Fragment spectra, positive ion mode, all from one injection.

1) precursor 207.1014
(91.054 11.74) [C7H7+]; (99.044 11.23) [C5H7O2+]; (105.070 20.97) [C8H9+]; (107.086 12.55) [C8H11+]; (109.065 12.84) [C7H9O+ (C5H6O2 lost)]; (119.085 30.03) [C9H11+ (C3H4O3 lost)]; (123.044 19.25) [C7H7O2+ (C5H8O lost)]; (123.080 11.15) [C8H11O+ (C4H4O2 lost)]; (133.101 21.74) [C10H13+ (C2H2O3 lost)]; (137.096 13.33) [C9H13O+ (C3H2O2 lost)]; (143.086 11.59) [C11H11+ (CH2O2 + H2O lost)]; (147.080 64.84) [C10H11O+ (C2H4O2 lost)]; (147.117 21.55); (149.096 59.23) [C10H13O+ (C2H2O2 lost)]; (161.096 79.35) [C11H13O+ (CH2O2 lost)]; (165.091 11.74) [C10H13O2+ (C2H2O lost)]; (165.127 12.18); (179.107 22.61) [C11H15O2+ (CO lost)]; (179.143 11.86); (189.091 38.96) [C12H13O2+ (H2O lost)]; (189.127 25.56); (207.102 100.00) [C12H15O3+ (precursor)]
Best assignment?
The ion is C12H15O3+. Confidence 1.00. It comes off at 174 s.

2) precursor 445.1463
(96.073 1.64); (131.963 1.51); (136.068 1.52); (149.060 1.54) [C9H9O2+]; (218.055 6.63) [C10H11NaO4+•]; (248.065 10.60) [C11H13NaO5+•]; (356.075 1.79); (415.137 16.99) [C20H24NaO8+ (CH2O lost)]; (445.146 100.00) [C21H26NaO9+ (precursor)]
Annotation?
Ion C21H26NaO9+, likely [M+Na]+ of C21H26O9; structure open. Confidence 0.97. It comes off at 174 s.
Candidates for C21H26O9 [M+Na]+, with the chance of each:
COc1cc(C(O)C(CO)Oc2c(OC)cc(C(=O)CCO)cc2OC)ccc1O (0.29)
other (0.71)

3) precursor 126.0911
(55.055 100.00) [C4H7+ (C3H5NO lost)]; (69.034 9.16) [C4H5O+ (C3H7N lost)]; (79.054 6.74) [C6H7+ (CH5NO lost)]; (81.070 11.51) [C6H9+ (CH3NO lost)]; (83.049 18.21) [C5H7O+ (C2H5N lost)]; (83.086 40.26) [C6H11+ (HNCO lost)]; (84.960 31.93); (97.065 3.86); (99.080 3.20); (102.970 7.17); (107.085 6.84); (109.065 3.68); (120.981 3.30); (126.091 8.17) [C7H12NO+ (precursor)]
Identity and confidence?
The ion is C7H12NO+. Confidence 1.00. It comes off at 175 s.

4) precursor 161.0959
(55.018 4.31) [C3H3O+]; (69.034 2.26); (79.054 3.23) [C6H7+ (C5H6O lost)]; (91.054 12.13) [C7H7+ (C4H6O lost)]; (93.070 2.54) [C7H9+ (C4H4O lost)]; (103.054 4.98) [C8H7+ (C3H6O lost)]; (105.070 59.52) [C8H9+ (C3H4O lost)]; (107.049 2.40) [C7H7O+ (C4H6 lost)]; (115.054 7.60) [C9H7+ (C2H6O lost)]; (119.086 20.17) [C9H11+ (C2H2O lost)]; (128.062 5.98) [C10H8+•]; (131.085 3.09) [C10H11+ (CH2O lost)]; (133.065 18.07) [C9H9O+ (C2H4 lost)]; (133.101 22.46) [C10H13+ (CO lost)]; (143.085 15.14) [C11H11+ (H2O lost)]; (146.072 6.67) [C10H10O+•]; (161.096 100.00) [C11H13O+ (precursor)]
Annotation?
The ion is C11H13O+. Confidence 1.00. It comes off at 175 s.

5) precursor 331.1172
(67.055 7.32) [C5H7+]; (95.049 7.40) [C6H7O+]; (99.044 7.95) [C5H7O2+]; (109.101 8.07) [C8H13+]; (123.044 7.99) [C7H7O2+]; (137.060 72.61) [C8H9O2+]; (149.059 36.13) [C9H9O2+]; (151.039 34.20) [C8H7O3+]; (151.075 22.77) [C9H11O2+]; (161.060 19.60) [C10H9O2+]; (163.075 7.67) [C10H11O2+]; (179.070 23.72) [C10H11O3+]; (195.101 8.64) [C11H15O3+]; (207.065 55.96) [C11H11O4+]; (211.076 21.20) [C14H11O2+]; (213.092 7.92); (225.092 24.27) [C15H13O2+]; (241.086 9.03) [C15H13O3+ (C3H6O3 lost)]; (253.086 32.62) [C16H13O3+ (C2H6O3 lost)]; (285.112 16.55) [C17H17O4+ (CH2O2 lost)]; (313.106 7.39) [C18H17O5+ (H2O lost)]; (331.117 100.00) [C18H19O6+ (precursor)]
Which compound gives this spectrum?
Ion C18H19O6+, likely [M+H]+ of C18H18O6; structure open. Confidence 0.73. It comes off at 175 s.

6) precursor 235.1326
(81.070 33.59) [C6H9+]; (93.070 27.71) [C7H9+]; (95.049 22.88) [C6H7O+]; (97.065 22.51) [C6H9O+]; (105.070 26.29) [C8H9+]; (107.085 25.56) [C8H11+]; (109.065 35.35) [C7H9O+]; (119.085 30.79) [C9H11+]; (121.065 71.00) [C8H9O+]; (135.080 32.84) [C9H11O+]; (147.080 24.93) [C10H11O+ (C4H8O2 lost)]; (149.096 28.25) [C10H13O+ (C4H6O2 lost)]; (157.101 50.24) [C12H13+ (C2H6O3 lost)]; (171.117 38.31) [C13H15+ (CH2O2 + H2O lost)]; (175.075 32.28) [C11H11O2+ (C3H8O lost)]; (175.111 66.89) [C12H15O+ (C2H4O2 lost)]; (189.127 62.16) [C13H17O+ (CH2O2 lost)]; (191.082 55.08); (199.111 39.60) [C14H15O+ (2 H2O lost)]; (217.097 72.66); (217.122 81.01) [C14H17O2+ (H2O lost)]; (235.133 100.00) [C14H19O3+ (precursor)]
What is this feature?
The ion is C14H19O3+. Confidence 1.00. It comes off at 175 s.

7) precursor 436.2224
(72.081 10.34) [C4H10N+]; (107.049 8.40) [C7H7O+]; (145.028 5.50) [C9H5O2+]; (167.070 39.77) [C9H11O3+]; (168.073 5.34); (181.049 35.57) [C9H9O4+]; (182.053 6.71); (201.055 5.41) [C12H9O3+]; (203.094 9.85) [C12H13NO2+•]; (205.086 6.96) [C12H13O3+]; (221.082 8.71) [C12H13O4+]; (233.081 52.64) [C13H13O4+]; (234.084 11.96); (265.086 11.52) [C17H13O3+]; (290.081 8.03) [C18H12NO3+]; (291.064 15.55) [C16H9N3O3+•]; (347.140 8.61) [C21H19N2O3+ (C4H11NO lost)]; (348.123 39.72) [C21H18NO4+ (C4H12N2 lost)]; (417.154 18.40); (418.158 9.36); (419.200 11.52); (436.223 100.00) [C25H30N3O4+ (precursor)]
Best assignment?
Ion C25H30N3O4+, likely [M+H]+ of C25H29N3O4; structure open. Confidence 0.89. It comes off at 177 s.
Candidates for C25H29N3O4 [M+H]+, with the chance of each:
Cadabicine, O=C1C=Cc2ccc(O)c(c2)Oc2ccc(cc2)C=CC(=O)NCCCNCCCCN1 (0.21)
O=C1C=Cc2ccc(cc2)Oc2cc(ccc2O)C=CC(=O)NCCCNCCCCN1 (in silico) (0.05)
other (0.74)

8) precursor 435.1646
(107.049 14.60) [C7H7O+]; (145.065 9.51) [C10H9O+]; (161.060 5.86) [C10H9O2+]; (167.070 66.06) [C9H11O3+]; (173.059 9.42) [C11H9O2+]; (181.049 65.48) [C9H9O4+]; (187.075 6.23) [C12H11O2+]; (189.055 6.27) [C11H9O3+]; (201.055 8.95) [C12H9O3+]; (205.085 13.20) [C12H13O3+]; (218.058 7.61); (221.080 17.15) [C12H13O4+]; (233.081 100.00) [C13H13O4+]; (234.085 5.94); (251.091 6.33) [C13H15O5+]; (263.091 12.90) [C14H15O5+]; (265.086 4.68); (291.064 5.61); (348.121 11.75) [C18H20O7+•]; (399.144 5.46) [C22H23O7+ (2 H2O lost)]; (417.154 52.98) [C22H25O8+ (H2O lost)]; (418.158 4.99)
Annotation?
Ion C22H27O9+, likely [M+H]+ of C22H26O9; structure open. Confidence 0.99. It comes off at 178 s.
Candidates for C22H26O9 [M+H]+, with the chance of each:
Ciwujiatone, COc1cc(C(=O)C2COC(c3cc(OC)c(O)c(OC)c3)C2CO)cc(OC)c1O (0.45)
COc1cc(C2OCC3C2COC3(O)c2cc(OC)c(O)c(OC)c2)cc(OC)c1O (in silico) (0.03)
other (0.52)

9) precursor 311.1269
(125.059 3.44); (125.096 5.94) [C8H13O+]; (181.101 3.03); (191.085 3.79); (194.073 3.29); (199.075 8.82) [C13H11O2+]; (209.096 8.17) [C15H13O+]; (209.117 3.60); (211.075 40.70) [C14H11O2+]; (219.081 15.86) [C16H11O+ (C3H8O3 lost)]; (225.091 13.45) [C15H13O2+ (C4H6O2 lost)]; (237.091 100.00) [C16H13O2+ (C3H6O2 lost)]; (238.094 6.26); (241.085 5.50) [C15H13O3+ (C4H6O lost)]; (249.091 7.39) [C17H13O2+ (C2H6O2 lost)]; (251.107 7.52) [C17H15O2+ (C2H4O2 lost)]; (257.096 4.10) [C19H13O+ (3 H2O lost)]; (265.122 3.19); (275.105 9.89); (293.117 7.45) [C19H17O3+ (H2O lost)]; (311.124 8.21) [C19H19O4+ (precursor)]
What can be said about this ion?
The ion is C19H19O4+. Confidence 1.00. It comes off at 178 s.

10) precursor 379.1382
(121.065 6.74) [C8H9O+]; (137.060 3.72); (167.070 12.70) [C9H11O3+]; (179.070 27.95) [C10H11O3+]; (181.050 94.48) [C9H9O4+]; (181.085 11.19) [C10H13O3+]; (193.086 3.59); (207.065 100.00) [C11H11O4+]; (241.085 3.55); (301.107 8.70) [C17H17O5+ (C2H6O3 lost)]; (333.133 11.29) [C18H21O6+ (CH2O2 lost)]; (379.135 4.75) [C19H23O8+ (precursor)]
Annotation?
The ion is C19H23O8+. Confidence 1.00. It comes off at 178 s.

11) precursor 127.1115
(67.055 32.25) [C5H7+ (C3H8O lost)]; (69.070 51.17) [C5H9+ (C3H6O lost)]; (71.049 10.96) [C4H7O+ (C4H8 lost)]; (81.070 12.08) [C6H9+ (C2H6O lost)]; (83.049 7.59) [C5H7O+ (C3H8 lost)]; (99.080 5.03) [C6H11O+ (C2H4 lost)]; (109.101 100.00) [C8H13+ (H2O lost)]; (110.104 6.33); (127.112 5.02) [C8H15O+ (precursor)]
Best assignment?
The ion is C8H15O+. Confidence 1.00. It comes off at 180 s.

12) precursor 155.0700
(53.039 3.42); (67.054 3.52); (72.937 6.27); (95.049 31.67) [C6H7O+ (C2H4O2 lost)]; (113.964 7.71); (123.044 23.39) [C7H7O2+ (CH4O lost)]; (125.023 8.86) [C6H5O3+ (C2H6 lost)]; (131.974 4.56); (140.047 100.00) [C7H8O3+•]; (155.070 4.81) [C8H11O3+ (precursor)]
Identity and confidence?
Ion C8H11O3+, likely [M+H]+ of C8H10O3; structure open. Class: Phenols. Confidence 1.00. It comes off at 180 s.
Candidates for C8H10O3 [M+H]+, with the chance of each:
Syringol, COc1cccc(OC)c1O (0.49)
2,5-Dimethoxyphenol, COc1ccc(OC)c(O)c1 (0.05)
other (0.46)

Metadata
Sample origin: Homo sapiens
Instrument: Q Exactive
Study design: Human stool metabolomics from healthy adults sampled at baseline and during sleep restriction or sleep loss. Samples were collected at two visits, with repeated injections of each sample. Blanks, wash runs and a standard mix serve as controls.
Sample: time: visit 2; material: stool; treatment: sleep restriction/sleep loss; method: C18 reverse phase, positive mode, Q Exactive; extract: ethanol-water (9:1)
Study: ONR Primary - Stool
